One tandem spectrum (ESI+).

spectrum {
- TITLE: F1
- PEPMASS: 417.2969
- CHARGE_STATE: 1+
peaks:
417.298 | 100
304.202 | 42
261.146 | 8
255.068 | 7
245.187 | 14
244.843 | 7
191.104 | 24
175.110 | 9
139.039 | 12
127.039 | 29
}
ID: The ion is C24H42NaO4+. This ion alone may not settle the call. RT 7.6 min.

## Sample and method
Source given for the study: C57BL/6N
MS platform: Q Exactive
Study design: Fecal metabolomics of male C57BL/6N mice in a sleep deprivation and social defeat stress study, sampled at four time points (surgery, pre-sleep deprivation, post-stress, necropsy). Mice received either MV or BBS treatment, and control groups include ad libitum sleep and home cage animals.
Material: control food
Time: surgery
Extract: methanol-water (1:1)
Method: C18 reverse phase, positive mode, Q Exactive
Latitude and longitude as deposited: 42.06 N, 87.67 W
Title: ONR Primary - Stool
Accession: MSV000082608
